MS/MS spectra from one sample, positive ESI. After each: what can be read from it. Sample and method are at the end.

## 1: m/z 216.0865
[67.0542,452] "C5H7+"; [70.0651,368] "C4H8N+"; [71.0491,676] "C4H7O+"; [72.0806,193] "C4H10N+"; [76.0392,690] "C2H6NO2+";
[79.0540,186] "C6H7+"; [81.0697,56] "C6H9+"; [84.0808,75] "C5H10N+"; [86.0598,55] "C4H8NO+"; [95.0490,569] "C6H7O+";
[109.0649,61] "C7H9O+"; [113.0595,705] "C6H9O2+"; [116.0705,306] "C5H10NO2+"; [117.0742,68]; [123.0438,579] "C7H7O2+ (C2H7NO3 lost)";
[124.0756,132] "C7H10NO+ (C2H4O4 lost)"; [128.0706,103] "C6H10NO2+ (C3H4O3 lost)"; [140.0705,58] "C7H10NO2+ (C2H4O3 lost)"; [141.0542,216] "C7H9O3+ (C2H5NO2 lost)"; [152.0703,216] "C8H10NO2+ (CH2O2 + H2O lost)";
[159.0648,309] "C7H11O4+ (C2H3NO lost)"; [170.0809,1000] "C8H12NO3+ (CH2O2 lost)"; [188.0910,54] "C8H14NO4+ (CO lost)"; [198.0757,586] "C9H12NO4+ (H2O lost)"; [198.1100,161];
[199.0791,156]; [199.1149,59]; [216.0855,320] "C9H14NO5+ (precursor)"
Identity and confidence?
The ion is C9H14NO5+. Retention time: 70 s.

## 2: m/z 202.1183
[70.0650,1000] "C4H8N+"; [71.0491,291]; [71.0603,749] "C3H7N2+"; [88.0755,143]; [88.0868,75] "C3H10N3+";
[109.0283,49]; [114.0547,72] "C5H8NO2+ (C3H8N2O lost)"; [114.0661,33]; [115.0388,43] "C5H7O3+ (C3H9N3 lost)"; [127.0387,55];
[128.0703,57]; [140.1180,49] "C7H14N3+ (CH2O3 lost)"; [156.0656,37]; [158.1284,110] "C7H16N3O+ (CO2 lost)"; [202.1186,781] "C8H16N3O3+ (precursor)"
What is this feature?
[M+H]+ of C8H15N3O3. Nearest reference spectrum 2-Oxo-5-(3,3-dimethylguanidine-1-yl)pentanoic acid, CN(C)C(=N)NCCCC(=O)C(=O)O; the fit is partial, so an isomer is as likely. Retention time: 65 s.

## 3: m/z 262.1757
[60.0809,33]; [70.0651,70] "C4H8N+"; [84.0806,136] "C5H10N+"; [85.0283,210] "C4H5O2+"; [112.0756,1000] "C6H10NO+";
[129.1020,45] "C6H13N2O+"; [136.0756,39]; [171.1127,52] "C8H15N2O2+ (C3H9NO2 lost)"; [175.1073,90] "C7H15N2O3+ (C4H9NO lost)"; [199.1074,172] "C9H15N2O3+ (C2H9NO lost)";
[216.0320,33]; [217.1178,368] "C9H17N2O4+ (C2H7N lost)"
What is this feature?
Tentative composition C11H24N3O4+. Class: Carboxylic acids and derivatives. Retention time: 66 s.

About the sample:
Species: Mus musculus
Acquired on: Q Exactive
Preparation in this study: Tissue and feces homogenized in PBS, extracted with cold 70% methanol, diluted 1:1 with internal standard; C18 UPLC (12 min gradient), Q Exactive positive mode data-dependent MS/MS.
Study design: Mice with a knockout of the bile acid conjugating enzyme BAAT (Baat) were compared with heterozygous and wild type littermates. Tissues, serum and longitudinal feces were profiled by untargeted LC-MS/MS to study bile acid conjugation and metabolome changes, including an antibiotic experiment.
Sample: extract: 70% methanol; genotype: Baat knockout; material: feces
Dataset: BAAT knockout mouse metabolome
Tags: Mouse, bile acid, BAAT
